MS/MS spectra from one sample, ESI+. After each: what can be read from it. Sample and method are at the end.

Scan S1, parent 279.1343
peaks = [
    (120.081, 100, "C8H10N+"),
    (175.086, 18),
    (200.070, 14, "C12H10NO2+ loss of C2H9NO2"),
    (166.086, 14, "C9H12NO2+"),
    (132.066, 10, "C5H10NO3+"),
    (103.055, 9, "C8H7+"),
    (121.084, 9),
    (131.046, 8, "C4H7N2O3+"),
    (182.057, 8),
    (91.056, 7),
    (172.075, 7),
    (201.075, 6),
    (130.068, 5),
    (147.090, 5),
    (144.082, 5, "C10H10N+"),
    (136.064, 5)
]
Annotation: Likely formula C14H18N2O4 ([M+H]+, ion C14H19N2O4+). Retention time: 0.9 min.
Possible structures for C14H18N2O4 [M+H]+ (probability): NC(Cc1ccccc1)C(=O)N1CC(O)CC1C(=O)O, p=30%; NC(Cc1ccccc1)C(=O)OC1CNC(C(=O)O)C1, p=4%; CC(=O)CC(N)C(=O)NC(Cc1ccccc1)C(=O)O (in silico), p=3%; something else, p=63%

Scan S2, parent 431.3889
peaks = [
    (165.091, 100, "C10H13O2+"),
    (164.083, 13, "C10H12O2+•"),
    (166.095, 12),
    (137.097, 6, "C9H13O+"),
    (431.385, 5, "C29H51O2+ (precursor)"),
    (144.076, 3)
]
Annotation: alpha-Tocopherol, Cc1c(C)c2c(c(C)c1O)CCC(C)(CCCC(C)CCCC(C)CCCC(C)C)O2 or a close isomer (C29H50O2, [M+H]+). Retention time: 1.3 min.

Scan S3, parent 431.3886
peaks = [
    (165.091, 100, "C10H13O2+"),
    (166.094, 18),
    (137.097, 13, "C9H13O+"),
    (70.066, 4)
]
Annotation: alpha-Tocopherol, Cc1c(C)c2c(c(C)c1O)CCC(C)(CCCC(C)CCCC(C)CCCC(C)C)O2 or a close isomer (C29H50O2, [M+H]+). Class: Prenol lipids. Retention time: 1.8 min.

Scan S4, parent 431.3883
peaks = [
    (165.091, 100, "C10H13O2+"),
    (127.039, 26),
    (164.081, 10),
    (261.122, 8),
    (166.099, 6),
    (431.388, 6, "C29H51O2+ (precursor)"),
    (173.098, 5),
    (307.265, 5)
]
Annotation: Likely formula C29H50O2 ([M+H]+, ion C29H51O2+). Retention time: 2.9 min.
Possible structures for C29H50O2 [M+H]+ (probability): alpha-Tocopherol, Cc1c(C)c2c(c(C)c1O)CCC(C)(CCCC(C)CCCC(C)CCCC(C)C)O2, p=30%; Cc1c(C)c2c(c(C)c1O)CC(CCCC(C)CCCC(C)CCCC(C)C)C(C)O2, p=11%; COc1cc2c(c(C)c1C)OC(C)(CCCC(C)CCCC(C)CCCC(C)C)CC2, p=7%; 2-hexadecyl-2,5,7,8-tetramethyl-3,4-dihydrochromen-6-ol, CCCCCCCCCCCCCCCCC1(C)CCc2c(C)c(O)c(C)c(C)c2O1, p=5%; Cc1c(C)c2c(c(C)c1O)CCC(C)(CCCC(C)CC(C)CCCCCC(C)C)O2, p=5%; something else, p=42%

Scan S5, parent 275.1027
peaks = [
    (184.076, 100, "C12H10NO+ loss of C2H5NO3"),
    (156.081, 48, "C11H10N+"),
    (202.086, 45, "C12H12NO2+ loss of C2H3NO2"),
    (159.091, 15, "C10H11N2+"),
    (168.081, 14, "C12H10N+"),
    (185.079, 11),
    (129.069, 9),
    (130.065, 7, "C9H8N+"),
    (157.084, 7),
    (118.065, 6, "C8H8N+"),
    (183.092, 5, "C12H11N2+ loss of C2H4O4"),
    (194.060, 5, "C13H8NO+ loss of CH7NO3"),
    (166.065, 4, "C12H8N+"),
    (170.060, 4, "C11H8NO+"),
    (240.066, 4),
    (212.070, 4),
    (196.076, 3),
    (203.090, 3),
    (167.072, 3),
    (169.085, 3),
    (188.070, 3),
    (198.055, 3)
]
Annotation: Formula only (level 4): C14H14N2O4, [M+H]+. Retention time: 3.1 min.

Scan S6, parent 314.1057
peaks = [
    (161.060, 100, "C10H9O2+"),
    (133.065, 52, "C9H9O+"),
    (105.070, 22, "C8H9+"),
    (193.084, 22),
    (162.058, 8, "C6H12NO2S+"),
    (143.061, 5),
    (210.110, 5),
    (134.068, 4),
    (190.190, 4),
    (115.056, 4)
]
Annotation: Composition C14H20NO5S+; not identified further. Retention time: 3.1 min.

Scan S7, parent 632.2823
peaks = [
    (163.039, 100, "C9H7O3+"),
    (632.283, 89, "C31H42N3O11+ (precursor)"),
    (470.248, 76),
    (220.097, 43, "C12H14NO3+"),
    (308.197, 38, "C16H26N3O3+"),
    (453.222, 18),
    (471.250, 17),
    (291.169, 11),
    (290.186, 11),
    (164.044, 10),
    (399.178, 8),
    (309.202, 8),
    (382.154, 7),
    (629.395, 6),
    (234.115, 5),
    (219.113, 5),
    (237.123, 4),
    (292.175, 3),
    (221.101, 3),
    (135.046, 3),
    (472.260, 3),
    (390.116, 3)
]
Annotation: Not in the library, but it fragments like Di-caffeoyl-spermidine (O=C(C=Cc1ccc(O)c(O)c1)NCCCCNCCCNC(=O)C=Cc1ccc(O)c(O)c1) offset by +162.0528 = +C6H10O5. Likely C31H41N3O11, observed as [M+H]+. Treat the relationship as a lead only. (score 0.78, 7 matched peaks). Retention time: 3.2 min.

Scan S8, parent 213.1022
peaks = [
    (195.092, 100, "C13H11N2+ loss of H2O"),
    (196.094, 11),
    (115.054, 7, "C9H7+ loss of C4H6N2O"),
    (167.071, 6),
    (195.059, 6),
    (155.071, 5)
]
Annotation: Likely formula C13H12N2O ([M+H]+, ion C13H13N2O+). Retention time: 3.5 min.
Possible structures for C13H12N2O [M+H]+ (probability): Cordysinin C, CC(O)c1nccc2c1[nH]c1ccccc12, p=14%; 2-(1H-perimidin-2-yl)ethanol, OCCC1=Nc2cccc3cccc(c23)N1, p=4%; 2-(9H-beta-Carbolin-1-yl)ethanol, OCCc1nccc2c1[nH]c1ccccc12, p=4%; something else, p=78%

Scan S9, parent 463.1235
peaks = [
    (343.082, 100, "C18H15O7+"),
    (313.071, 39, "C17H13O6+"),
    (427.103, 37, "C22H19O9+ loss of 2 H2O"),
    (445.114, 27, "C22H21O10+ loss of H2O"),
    (344.084, 21),
    (463.124, 21, "C22H23O11+ (precursor)"),
    (314.077, 16),
    (367.081, 13, "C20H15O7+ loss of C2H8O4"),
    (373.093, 13, "C19H17O8+ loss of C3H6O3"),
    (397.093, 12, "C21H17O8+ loss of CH6O3"),
    (428.107, 12),
    (409.091, 10, "C22H17O8+ loss of 3 H2O"),
    (353.102, 8, "C20H17O6+"),
    (328.059, 7),
    (446.118, 7),
    (327.086, 7),
    (381.101, 6),
    (151.039, 5),
    (325.070, 5, "C18H13O6+"),
    (341.069, 4),
    (385.091, 4, "C20H17O8+ loss of C2H6O3"),
    (345.087, 4)
]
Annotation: [M+H]+ of C22H22O11. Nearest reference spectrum Scoparin, COc1cc(-c2cc(=O)c3c(O)cc(O)c(C4OC(CO)C(O)C(O)C4O)c3o2)ccc1O; the fit is partial, so an isomer is as likely. Could also be Isoscoparin (COc1cc(-c2cc(=O)c3c(O)c(C4OC(CO)C(O)C(O)C4O)c(O)cc3o2)ccc1O). Retention time: 3.9 min.

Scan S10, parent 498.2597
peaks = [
    (255.065, 100, "C15H11O4+"),
    (177.055, 39, "C10H9O3+"),
    (234.113, 14, "C13H16NO3+"),
    (322.212, 14, "C17H28N3O3+"),
    (145.029, 7, "C9H5O2+"),
    (305.187, 5, "C17H25N2O3+"),
    (178.057, 4),
    (498.262, 4, "C27H36N3O6+ (precursor)"),
    (256.067, 2),
    (323.218, 2),
    (207.065, 2),
    (235.115, 2),
    (251.137, 2),
    (304.204, 2),
    (306.189, 1),
    (248.130, 1),
    (117.032, 1),
    (227.071, 1),
    (103.039, 1)
]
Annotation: Likely formula C27H35N3O6 ([M+H]+, ion C27H36N3O6+). Retention time: 3.9 min.
Possible structures for C27H35N3O6 [M+H]+ (probability): Di-feruloyl-spermidine, COc1cc(C=CC(=O)NCCCCNCCCNC(=O)C=Cc2ccc(O)c(OC)c2)ccc1O, p=18%; COc1cc(C=CC(=O)NCCCN(CCCCN)C(=O)C=Cc2ccc(O)c(OC)c2)ccc1O, p=12%; COc1cc(C=CC(=O)NCCCCN(CCCN)C(=O)C=Cc2ccc(O)c(OC)c2)ccc1O, p=5%; something else, p=65%

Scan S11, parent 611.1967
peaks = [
    (301.070, 100, "C16H13O6+"),
    (303.086, 91, "C16H15O6+"),
    (302.074, 18),
    (304.090, 18),
    (153.018, 16, "C7H5O4+"),
    (177.055, 10, "C10H9O3+"),
    (195.029, 6, "C9H7O5+"),
    (263.054, 5),
    (463.122, 4),
    (85.030, 3),
    (129.055, 3, "C6H9O3+"),
    (305.092, 3),
    (345.096, 3, "C18H17O7+"),
    (369.097, 2, "C20H17O7+"),
    (171.029, 2, "C7H7O5+"),
    (219.028, 2, "C11H7O5+"),
    (179.033, 2),
    (147.065, 2),
    (245.043, 1),
    (315.083, 1),
    (395.111, 1),
    (464.131, 1)
]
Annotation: Level 3: C28H34O15 | [M+H]+ | Hesperidin or isomer | COc1ccc(C2CC(=O)c3c(O)cc(OC4OC(COC5OC(C)C(O)C(O)C5O)C(O)C(O)C4O)cc3O2)cc1O The isomer Neohesperidin (COc1ccc(C2CC(=O)c3c(O)cc(OC4OC(CO)C(O)C(O)C4OC4OC(C)C(O)C(O)C4O)cc3O2)cc1O) fits about as well. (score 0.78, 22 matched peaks). Retention time: 4.1 min.

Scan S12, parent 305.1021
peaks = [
    (203.034, 100, "C11H7O4+ (*Oc1c2ccoc2cc2oc(=O)ccc12)"),
    (147.044, 16, "C9H7O2+"),
    (204.037, 11),
    (305.101, 8, "C16H17O6+ (precursor)"),
    (159.044, 7, "C10H7O2+"),
    (131.049, 5, "C9H7O+"),
    (175.039, 3, "C10H7O3+"),
    (148.047, 2),
    (160.047, 1),
    (205.042, 1),
    (103.054, 1)
]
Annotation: Oxypeucedanin, C16H16O6, [M+H]+, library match (level 2). SMILES CC(C)(O)C(O)COc1c2ccoc2cc2oc(=O)ccc12. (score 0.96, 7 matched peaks). Retention time: 4.5 min.

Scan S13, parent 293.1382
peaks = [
    (221.080, 100, "C12H13O4+ loss of C4H8O"),
    (203.070, 36, "C12H11O3+ loss of C4H10O2"),
    (173.059, 15, "C11H9O2+"),
    (222.083, 12),
    (191.071, 11, "C11H11O3+"),
    (175.075, 7, "C11H11O2+"),
    (257.118, 6, "C16H17O3+ loss of 2 H2O"),
    (187.075, 4, "C12H11O2+"),
    (204.074, 4),
    (145.063, 3),
    (177.056, 3),
    (120.082, 3),
    (275.132, 2),
    (233.082, 2),
    (229.121, 2),
    (215.070, 2),
    (149.060, 2),
    (117.070, 2),
    (174.066, 2),
    (192.074, 2),
    (205.086, 2),
    (203.109, 1)
]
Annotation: Composition C16H21O5+; not identified further. Retention time: 4.6 min.
Possible structures for C16H20O5 [M+H]+ (probability): Coriandrone B, COc1cc2c(c3c1CC(O)C(C)(C)O3)C(=O)OC(C)C2, p=15%; C=C(C)C(O)Cc1c(OC)cc2c(c1O)C(=O)OC(C)C2, p=7%; COc1cc2c(c(O)c1CC1OC1(C)C)C(=O)OC(C)C2 (in silico), p=5%; Coriandrone A, COc1cc2c(c3c1CC(C(C)(C)O)O3)C(=O)OC(C)C2, p=5%; something else, p=68%

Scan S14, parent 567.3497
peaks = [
    (355.198, 100, "C16H27N4O5+"),
    (327.203, 75, "C15H27N4O4+"),
    (242.113, 71, "C10H16N3O4+"),
    (454.267, 58, "C21H36N5O6+"),
    (567.352, 33, "C27H47N6O7+ (precursor)"),
    (224.103, 25, "C10H14N3O3+"),
    (539.353, 24),
    (426.270, 21),
    (356.200, 21),
    (185.092, 15, "C8H13N2O3+"),
    (258.145, 13, "C11H20N3O4+"),
    (455.268, 13),
    (328.206, 12),
    (440.288, 11, "C21H38N5O5+"),
    (468.283, 9, "C22H38N5O6+ loss of C5H9NO"),
    (243.115, 9),
    (357.211, 9, "C11H29N6O7+"),
    (157.096, 7),
    (540.357, 7),
    (270.181, 7, "C13H24N3O3+"),
    (427.274, 7),
    (436.255, 6, "C21H34N5O5+")
]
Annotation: Likely formula C27H46N6O7 ([M+H]+, ion C27H47N6O7+). Retention time: 4.7 min.
Possible structures for C27H46N6O7 [M+H]+ (probability): Cyclo(glycylleucylvalylleucylprolylseryl), CC(C)CC1N=C(O)C(C(C)C)N=C(O)C(CC(C)C)N=C(O)CN=C(O)C(CO)N=C(O)C2CCCN2C1=O, p=9%; CCC(C)C1NC(=O)CNC(=O)C(CO)NC(=O)C2CCCN2C(=O)C(C(C)CC)NC(=O)C(C(C)C)NC1=O (in silico), p=6%; something else, p=85%

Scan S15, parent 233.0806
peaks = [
    (215.070, 100, "C13H11O3+ loss of H2O"),
    (187.075, 94, "C12H11O2+ loss of CH2O2"),
    (200.046, 48, "C12H8O3+•"),
    (129.070, 44, "C10H9+"),
    (172.052, 36, "C11H8O2+•"),
    (128.062, 30, "C10H8+•"),
    (159.081, 26, "C11H11O+ loss of C2H2O3"),
    (144.057, 14, "C10H8O+•"),
    (157.069, 11),
    (155.060, 11),
    (188.079, 8),
    (216.074, 8),
    (116.062, 7),
    (173.059, 6, "C11H9O2+ loss of C2H4O2"),
    (233.082, 6, "C13H13O4+ (precursor)"),
    (201.051, 6),
    (171.045, 6, "C11H7O2+ loss of C2H6O2"),
    (185.060, 5, "C12H9O2+ loss of CH4O2"),
    (131.086, 5, "C10H11+"),
    (131.050, 5, "C9H7O+"),
    (145.065, 5, "C10H9O+ loss of C3H4O3"),
    (115.054, 4, "C9H7+")
]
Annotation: Composition C13H13O4+; not identified further. Retention time: 4.8 min.

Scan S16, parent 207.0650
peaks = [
    (192.042, 100, "C10H8O4+•"),
    (207.065, 96, "C11H11O4+ (precursor)"),
    (164.046, 71, "C9H8O3+•"),
    (149.025, 61, "C8H5O3+ loss of C3H6O"),
    (163.039, 40, "C9H7O3+ loss of C2H4O"),
    (151.075, 37, "C9H11O2+ loss of C2O2"),
    (121.066, 30, "C8H9O+ loss of C3H2O3"),
    (148.051, 20, "C9H8O2+•"),
    (163.075, 15, "C10H11O2+ loss of CO2"),
    (135.043, 14),
    (162.029, 11),
    (134.036, 11, "C8H6O2+•"),
    (146.035, 10),
    (191.036, 9),
    (136.054, 8),
    (118.043, 7),
    (121.029, 7, "C7H5O2+ loss of C4H6O2"),
    (133.028, 7, "C8H5O2+ loss of C3H6O2"),
    (91.056, 7),
    (78.048, 7),
    (119.050, 6, "C8H7O+ loss of C3H4O3"),
    (133.066, 6)
]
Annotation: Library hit: Citropten; C11H10O4; [M+H]+; COc1cc(OC)c2ccc(=O)oc2c1. Retention time: 5.1 min.

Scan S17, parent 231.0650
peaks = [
    (216.042, 100, "C12H8O4+•"),
    (174.030, 12),
    (217.045, 10),
    (231.065, 7, "C13H11O4+ (precursor)"),
    (145.028, 6),
    (201.018, 5),
    (173.023, 5),
    (187.039, 4),
    (175.034, 2),
    (218.049, 2),
    (188.044, 2),
    (204.104, 2),
    (160.052, 1),
    (146.033, 1),
    (198.030, 1),
    (156.020, 1)
]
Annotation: Likely formula C13H10O4 ([M+H]+, ion C13H11O4+). Retention time: 5.2 min.
Possible structures for C13H10O4 [M+H]+ (probability): 1-(4-methoxyfuro[2,3-f][1]benzofuran-8-yl)ethanone, COc1c2ccoc2c(C(C)=O)c2ccoc12, p=9%; Coriandrin, COc1c2ccoc2cc2cc(C)oc(=O)c12, p=8%; Visnagin, COc1c2ccoc2cc2oc(C)cc(=O)c12, p=5%; something else, p=78%

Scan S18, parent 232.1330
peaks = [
    (204.102, 100, "C12H14NO2+ loss of C2H4"),
    (216.043, 40),
    (189.079, 34, "C11H11NO2+•"),
    (232.132, 17, "C14H18NO2+ (precursor)"),
    (175.101, 13),
    (176.108, 12, "C11H14NO+ loss of C3H4O"),
    (162.092, 9, "C10H12NO+ loss of C4H6O"),
    (161.085, 7),
    (205.105, 7),
    (158.097, 7, "C11H12N+ loss of C3H6O2"),
    (134.098, 7),
    (135.104, 6),
    (146.100, 5),
    (217.046, 5),
    (201.019, 3),
    (147.099, 3),
    (174.091, 3),
    (160.076, 3),
    (145.029, 3),
    (174.031, 3),
    (203.086, 2),
    (187.034, 2)
]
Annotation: Composition C14H18NO2+; not identified further. Retention time: 5.2 min.
Possible structures for C14H17NO2 [M+H]+ (probability): 6-ethoxy-2,2,4-trimethylquinolin-8-one, CCOC1=CC(=O)C2=NC(C)(C)C=C(C)C2=C1, p=16%; something else, p=84%

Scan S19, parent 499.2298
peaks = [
    (155.011, 100, "C3H8O5P+"),
    (98.984, 18, "H4O4P+"),
    (257.213, 13),
    (183.178, 9),
    (258.212, 6),
    (345.227, 6, "C18H33O6+"),
    (123.110, 5)
]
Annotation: Composition C21H40O11P+; not identified further. This ion alone may not settle the call. Retention time: 5.6 min.

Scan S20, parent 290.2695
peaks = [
    (242.249, 100, "C15H32NO+ loss of CH4O2"),
    (290.271, 30, "C16H36NO3+ (precursor)"),
    (243.249, 14),
    (88.076, 11, "C4H10NO+"),
    (272.259, 10, "C16H34NO2+ loss of H2O"),
    (123.120, 9),
    (145.047, 8),
    (84.081, 5, "C5H10N+"),
    (81.072, 4),
    (102.091, 4, "C5H12NO+"),
    (118.087, 4, "C5H12NO2+"),
    (202.105, 4),
    (99.044, 4, "C5H7O2+")
]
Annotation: Likely formula C16H35NO3 ([M+H]+, ion C16H36NO3+). Class: Organonitrogen compounds. Retention time: 5.8 min.
Possible structures for C16H35NO3 [M+H]+ (probability): N,N-bis(2-hydroxyethyl)dodecan-1-amine oxide, CCCCCCCCCCCC[N+]([O-])(CCO)CCO, p=46%; something else, p=54%

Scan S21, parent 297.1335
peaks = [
    (133.066, 100, "C9H9O+"),
    (105.071, 15, "C8H9+"),
    (134.070, 14),
    (79.055, 4, "C6H7+"),
    (107.086, 4, "C8H11+"),
    (91.056, 4)
]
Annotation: Likely formula C15H20O6 ([M+H]+, ion C15H21O6+). Retention time: 6.0 min.

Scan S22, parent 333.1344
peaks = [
    (203.070, 100, "C12H11O3+"),
    (231.065, 49, "C13H11O4+"),
    (188.047, 44, "C11H8O3+•"),
    (204.075, 18),
    (149.060, 14, "C9H9O2+"),
    (232.068, 9),
    (185.060, 9, "C12H9O2+"),
    (175.076, 7, "C11H11O2+"),
    (105.035, 5, "C7H5O+"),
    (173.023, 4),
    (173.068, 4)
]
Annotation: Likely formula C18H20O6 ([M+H]+, ion C18H21O6+). Retention time: 6.2 min.

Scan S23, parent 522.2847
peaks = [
    (337.274, 100, "C21H37O3+"),
    (338.277, 29),
    (173.021, 13, "C3H10O6P+"),
    (350.268, 12),
    (263.237, 10, "C18H31O+"),
    (155.011, 8, "C3H8O5P+"),
    (98.986, 7),
    (88.041, 5),
    (351.271, 5),
    (339.278, 4),
    (184.071, 4),
    (95.086, 3),
    (109.103, 3),
    (245.227, 3),
    (135.118, 3),
    (260.053, 2),
    (106.050, 2),
    (123.116, 2),
    (191.133, 2),
    (165.089, 2),
    (97.102, 2),
    (264.241, 2)
]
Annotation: Composition C24H45NO9P+; not identified further. Class: Glycerophospholipids. Retention time: 6.7 min.

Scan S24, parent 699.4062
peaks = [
    (439.378, 100, "C27H51O4+"),
    (440.381, 33),
    (183.174, 11),
    (184.077, 11),
    (211.205, 8, "C14H27O+"),
    (165.090, 7, "C10H13O2+"),
    (365.101, 5, "C14H22O9P+"),
    (307.264, 4)
]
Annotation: Likely formula C33H63O13P ([M+H]+, ion C33H64O13P+). Retention time: 8.6 min.

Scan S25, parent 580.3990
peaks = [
    (439.380, 100, "C27H51O4+"),
    (440.383, 40),
    (183.174, 19),
    (226.215, 17),
    (95.085, 8),
    (441.390, 7),
    (123.116, 5),
    (257.213, 5, "C15H29O3+"),
    (109.100, 4),
    (165.090, 4),
    (85.101, 4),
    (365.108, 3),
    (155.009, 3)
]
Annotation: Fragments are those of a phosphatidylethanolamine. Mass fits PE 24:0, C29H58NO8P, as [M+H]+. Only the total of carbons and double bonds is known. Retention time: 8.8 min.

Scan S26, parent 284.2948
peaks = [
    (284.295, 100, "C18H38NO+ (precursor)"),
    (266.285, 10, "C18H36N+ loss of H2O"),
    (84.080, 7, "C5H10N+"),
    (201.056, 3),
    (210.882, 3),
    (69.072, 3),
    (81.072, 3),
    (83.087, 3, "C6H11+"),
    (228.893, 3),
    (182.191, 2, "C12H24N+"),
    (220.880, 2)
]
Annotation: Likely formula C18H37NO ([M+H]+, ion C18H38NO+). Retention time: 9.8 min.

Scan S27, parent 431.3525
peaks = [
    (165.091, 100, "C10H13O2+"),
    (167.071, 94, "C9H11O3+"),
    (151.076, 40, "C9H11O2+"),
    (165.055, 26, "C9H9O3+"),
    (431.353, 21, "C28H47O3+ (precursor)"),
    (137.060, 17, "C8H9O2+"),
    (193.085, 17, "C11H13O3+"),
    (207.101, 16, "C12H15O3+"),
    (205.123, 15, "C13H17O2+"),
    (177.091, 13, "C11H13O2+"),
    (191.106, 11),
    (189.091, 11, "C12H13O2+"),
    (166.095, 11),
    (164.083, 10, "C10H12O2+•"),
    (179.072, 10, "C10H11O3+"),
    (203.108, 10, "C13H15O2+"),
    (179.106, 9, "C11H15O2+"),
    (163.112, 8, "C11H15O+"),
    (149.095, 8),
    (175.076, 8, "C11H11O2+"),
    (168.073, 7),
    (429.375, 7)
]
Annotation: Ion formula probably C28H47O3+. Retention time: 10.5 min.

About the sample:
Source given for the study: food metagenome
Acquired on: maXis
This injection: method: C18 reverse phase UHPLC, ESI positive, Bruker maXis impact HD; setting: liquid; material: Noodle_soup_with_vegetables_Asian_style; food category: food_source_plant; extract: ethanol-water (9:1)
Data set: GFOP - Food - Beverage - Data set 1
Accession: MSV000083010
